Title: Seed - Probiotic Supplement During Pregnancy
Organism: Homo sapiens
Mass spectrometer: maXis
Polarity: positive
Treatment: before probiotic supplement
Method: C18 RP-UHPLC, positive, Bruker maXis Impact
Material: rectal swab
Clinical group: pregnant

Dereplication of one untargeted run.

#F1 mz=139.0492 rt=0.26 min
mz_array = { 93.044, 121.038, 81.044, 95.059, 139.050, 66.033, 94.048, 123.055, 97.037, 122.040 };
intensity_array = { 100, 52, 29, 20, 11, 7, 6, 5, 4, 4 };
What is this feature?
Level 2: Urocanic acid | C6H6N2O2 | [M+H]+ | O=C(O)C=Cc1cnc[nH]1.
Annotated peaks: 121.038 = C6H5N2O+ (loss of H2O); 97.037 = C4H5N2O+ (loss of C2H2O); 95.059 = C5H7N2+ (loss of CO2); 93.044 = C5H5N2+ (loss of CH2O2); 66.033 = C4H4N+ (loss of C2H3NO2)

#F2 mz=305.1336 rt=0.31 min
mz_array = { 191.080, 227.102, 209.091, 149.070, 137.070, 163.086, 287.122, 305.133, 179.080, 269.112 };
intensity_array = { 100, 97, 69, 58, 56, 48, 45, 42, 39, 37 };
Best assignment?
Formula C12H20N2O7, ion [M+H]+. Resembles Deoxyfructosazine (OCC(O)C(O)Cc1cnc(C(O)C(O)C(O)CO)cn1) but not peak for peak; possibly an isomer.
Annotated peaks: 305.133 = C12H21N2O7+ precursor; 287.122 = C12H19N2O6+ (loss of H2O); 269.112 = C12H17N2O5+ (loss of 2 H2O); 227.102 = C10H15N2O4+ (loss of C2H6O3); 209.091 = C10H13N2O3+ (loss of C2H8O4); 191.080 = C10H11N2O2+; 179.080 = C9H11N2O2+; 163.086 = C9H11N2O+; 149.070 = C8H9N2O+; 137.070 = C7H9N2O+

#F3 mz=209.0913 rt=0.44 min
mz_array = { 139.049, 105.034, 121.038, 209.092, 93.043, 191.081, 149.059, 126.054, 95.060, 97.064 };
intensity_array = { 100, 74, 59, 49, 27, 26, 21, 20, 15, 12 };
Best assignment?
Ion C10H13N2O3+, likely [M+H]+ of C10H12N2O3; structure open. Confidence 0.94.
Annotated peaks: 209.092 = C10H13N2O3+ precursor; 191.081 = C10H11N2O2+ (loss of H2O); 149.059 = C9H9O2+ (loss of CH4N2O); 139.049 = C6H7N2O2+ (loss of C4H6O); 126.054 = C6H8NO2+ (loss of C4H5NO); 121.038 = C6H5N2O+ (loss of C4H8O2); 105.034 = C7H5O+; 97.064 = C6H9O+; 95.060 = C5H7N2+; 93.043 = C5H5N2+
Chance of each structure for C10H12N2O3 [M+H]+: 22% O=C(C=Cc1c[nH]cn1)OCC=CCO (in silico); 78% other

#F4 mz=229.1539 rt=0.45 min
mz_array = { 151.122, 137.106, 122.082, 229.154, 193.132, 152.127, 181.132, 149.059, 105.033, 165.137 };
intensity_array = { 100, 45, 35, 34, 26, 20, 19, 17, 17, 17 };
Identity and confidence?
Ion C11H21N2O3+, likely [M+H]+ of C11H20N2O3; structure open. Confidence 0.96.
Annotated peaks: 229.154 = C11H21N2O3+ precursor; 193.132 = C11H17N2O+ (loss of 2 H2O); 181.132 = C10H17N2O+ (loss of CH4O2); 165.137 = C10H17N2+ (loss of CH2O2 + H2O); 151.122 = C9H15N2+ (loss of C2H6O3); 137.106 = C8H13N2+ (loss of C3H8O3); 122.082 = C4H12NO3+; 105.033 = C7H5O+

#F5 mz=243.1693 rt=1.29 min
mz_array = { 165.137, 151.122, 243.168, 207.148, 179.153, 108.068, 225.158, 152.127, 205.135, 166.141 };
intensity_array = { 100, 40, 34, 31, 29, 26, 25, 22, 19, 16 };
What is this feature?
Ion C12H23N2O3+, likely [M+H]+ of C12H22N2O3; structure open. Confidence 0.96.
Annotated peaks: 243.168 = C12H23N2O3+ precursor; 225.158 = C12H21N2O2+ (loss of H2O); 207.148 = C12H19N2O+ (loss of 2 H2O); 179.153 = C11H19N2+ (loss of CH2O2 + H2O); 165.137 = C10H17N2+ (loss of C2H6O3); 151.122 = C9H15N2+ (loss of C3H8O3)

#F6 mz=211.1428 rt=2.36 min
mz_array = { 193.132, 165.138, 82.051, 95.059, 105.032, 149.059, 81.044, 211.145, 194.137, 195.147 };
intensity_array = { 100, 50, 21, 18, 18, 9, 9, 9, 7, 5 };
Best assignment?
Ion C11H19N2O2+, likely [M+H]+ of C11H18N2O2; structure open. Likely class: Fatty Acyls. Confidence 0.98.
Annotated peaks: 193.132 = C11H17N2O+ (loss of H2O); 165.138 = C10H17N2+ (loss of CH2O2); 105.032 = C7H5O+; 95.059 = C5H7N2+; 81.044 = C4H5N2+
Chance of each structure for C11H18N2O2 [M+H]+: 44% 8-(1H-imidazol-5-yl)octanoic acid, O=C(O)CCCCCCCc1cnc[nH]1; 56% other

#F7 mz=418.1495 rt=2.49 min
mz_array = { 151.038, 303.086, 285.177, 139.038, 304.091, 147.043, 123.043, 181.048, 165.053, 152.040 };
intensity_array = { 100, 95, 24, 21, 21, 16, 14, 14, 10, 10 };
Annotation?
Composition C21H24NO8+; not identified further. Confidence 0.99.
Annotated peaks: 303.086 = C16H15O6+; 181.048 = C9H9O4+; 165.053 = C9H9O3+; 151.038 = C8H7O3+; 147.043 = C9H7O2+; 139.038 = C7H7O3+; 123.043 = C7H7O2+

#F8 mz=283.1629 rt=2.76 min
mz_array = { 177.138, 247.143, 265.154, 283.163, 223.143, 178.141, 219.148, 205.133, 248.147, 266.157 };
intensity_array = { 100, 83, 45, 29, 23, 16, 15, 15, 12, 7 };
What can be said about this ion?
Formula only (level 4): C14H22N2O4, [M+H]+.
Annotated peaks: 283.163 = C14H23N2O4+ precursor; 265.154 = C14H21N2O3+ (loss of H2O); 247.143 = C14H19N2O2+ (loss of 2 H2O); 223.143 = C12H19N2O2+ (loss of C2H4O2); 219.148 = C13H19N2O+ (loss of CH2O2 + H2O); 205.133 = C12H17N2O+ (loss of C2H6O3); 177.138 = C11H17N2+

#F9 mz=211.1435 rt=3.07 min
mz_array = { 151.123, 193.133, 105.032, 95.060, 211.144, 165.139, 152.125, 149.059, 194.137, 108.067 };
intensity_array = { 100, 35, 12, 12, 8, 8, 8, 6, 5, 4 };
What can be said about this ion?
Composition C11H19N2O2+; not identified further. Confidence 1.00.
Annotated peaks: 211.144 = C11H19N2O2+ precursor; 193.133 = C11H17N2O+ (loss of H2O); 151.123 = C9H15N2+ (loss of C2H4O2); 105.032 = C7H5O+; 95.060 = C5H7N2+

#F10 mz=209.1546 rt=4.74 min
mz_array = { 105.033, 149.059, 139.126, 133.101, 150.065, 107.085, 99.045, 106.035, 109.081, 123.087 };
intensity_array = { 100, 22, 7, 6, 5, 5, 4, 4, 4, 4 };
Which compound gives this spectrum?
Composition C13H21O2+; not identified further. Confidence 0.99.
Annotated peaks: 133.101 = C10H13+ (loss of C3H8O2); 107.085 = C8H11+; 105.033 = C7H5O+

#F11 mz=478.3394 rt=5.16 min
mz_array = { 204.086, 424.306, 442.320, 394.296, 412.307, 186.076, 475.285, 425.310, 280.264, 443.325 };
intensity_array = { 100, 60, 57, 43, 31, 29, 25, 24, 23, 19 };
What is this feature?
Ion C24H48NO8+, likely [M+H]+ of C24H47NO8; structure open. Confidence 0.96.
Annotated peaks: 424.306 = C24H42NO5+ (loss of 3 H2O); 280.264 = C18H34NO+; 204.086 = C8H14NO5+; 186.076 = C8H12NO4+

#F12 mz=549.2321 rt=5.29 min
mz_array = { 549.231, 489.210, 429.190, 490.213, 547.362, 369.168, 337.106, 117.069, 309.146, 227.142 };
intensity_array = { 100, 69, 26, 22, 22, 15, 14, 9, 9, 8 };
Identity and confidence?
Level 4: C32H32F3N2O3+.
Annotated peaks: 549.231 = C32H32F3N2O3+ precursor; 489.210 = C30H28F3N2O+ (loss of C2H4O2)

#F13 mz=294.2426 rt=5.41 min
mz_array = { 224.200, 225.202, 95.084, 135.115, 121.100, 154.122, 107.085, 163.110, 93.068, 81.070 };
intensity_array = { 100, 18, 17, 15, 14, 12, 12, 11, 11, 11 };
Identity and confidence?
Composition C18H32NO2+; not identified further. Confidence 0.99.
Annotated peaks: 224.200 = C14H26NO+ (loss of C4H6O); 163.110 = C11H15O+; 154.122 = C9H16NO+; 135.115 = C10H15+; 121.100 = C9H13+; 107.085 = C8H11+; 95.084 = C7H11+; 93.068 = C7H9+; 81.070 = C6H9+

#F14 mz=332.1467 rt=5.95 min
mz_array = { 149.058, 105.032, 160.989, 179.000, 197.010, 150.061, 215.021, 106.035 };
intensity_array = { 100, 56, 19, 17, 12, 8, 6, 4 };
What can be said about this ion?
Best structure, with high confidence: Diethylene glycol dibenzoate, O=C(OCCOCCOC(=O)c1ccccc1)c1ccccc1 (C18H18O5, [M+NH4]+). Confidence 0.93.
Annotated peaks: 149.058 = C9H9O2+ (piece *CCOC(=O)c1ccccc1); 105.032 = C7H5O+ benzoyl
Chance of each structure for C18H18O5 [M+NH4]+: 93% Diethylene glycol dibenzoate, O=C(OCCOCCOC(=O)c1ccccc1)c1ccccc1; 7% other

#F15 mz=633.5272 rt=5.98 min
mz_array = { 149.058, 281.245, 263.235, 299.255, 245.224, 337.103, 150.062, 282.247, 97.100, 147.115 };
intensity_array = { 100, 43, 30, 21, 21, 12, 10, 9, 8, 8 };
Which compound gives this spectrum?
Composition C36H73O8+; not identified further. Confidence 0.99.
Annotated peaks: 299.255 = C18H35O3+; 281.245 = C18H33O2+; 263.235 = C18H31O+; 245.224 = C18H29+; 149.058 = C9H9O2+; 147.115 = C11H15+; 97.100 = C7H13+
Chance of each structure for C18H36O4 [2M+H]+: 30% 9,10-Dihydroxystearic acid, CCCCCCCCC(O)C(O)CCCCCCCC(=O)O; 3% CC(O)CCCCCCC(O)CCCCCCCCC(=O)O (in silico); 67% other

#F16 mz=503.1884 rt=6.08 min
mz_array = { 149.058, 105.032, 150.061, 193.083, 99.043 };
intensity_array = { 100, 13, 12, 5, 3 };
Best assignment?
Composition C26H31O10+; not identified further. Likely class: Benzene and substituted derivatives. Confidence 0.99.
Annotated peaks: 193.083 = C11H13O3+; 149.058 = C9H9O2+; 105.032 = C7H5O+

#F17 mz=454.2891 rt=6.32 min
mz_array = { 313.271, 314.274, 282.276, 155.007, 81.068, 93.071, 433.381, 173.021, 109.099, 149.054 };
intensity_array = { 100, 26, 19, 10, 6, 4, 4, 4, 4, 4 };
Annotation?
[M+H]+ of LPE 16:0, C21H44NO7P (rule-based lipid annotation).
Annotated peaks: 313.271 = C19H37O3+; 282.276 = C18H36NO+; 81.068 = C6H9+

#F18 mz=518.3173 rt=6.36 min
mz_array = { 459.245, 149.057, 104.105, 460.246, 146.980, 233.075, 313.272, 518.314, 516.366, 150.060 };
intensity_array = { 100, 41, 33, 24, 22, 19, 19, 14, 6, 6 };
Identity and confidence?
[M+Na]+ of C24H50NO7P. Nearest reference: LPC 16:0; the fit is partial. Branching and the place of the chain on the backbone are not determined.
Annotated peaks: 518.314 = C24H50NNaO7P+ precursor; 459.245 = C21H41NaO7P+ (loss of C3H9N); 313.272 = C19H37O3+; 146.980 = C2H5NaO4P+; 104.105 = C5H14NO+
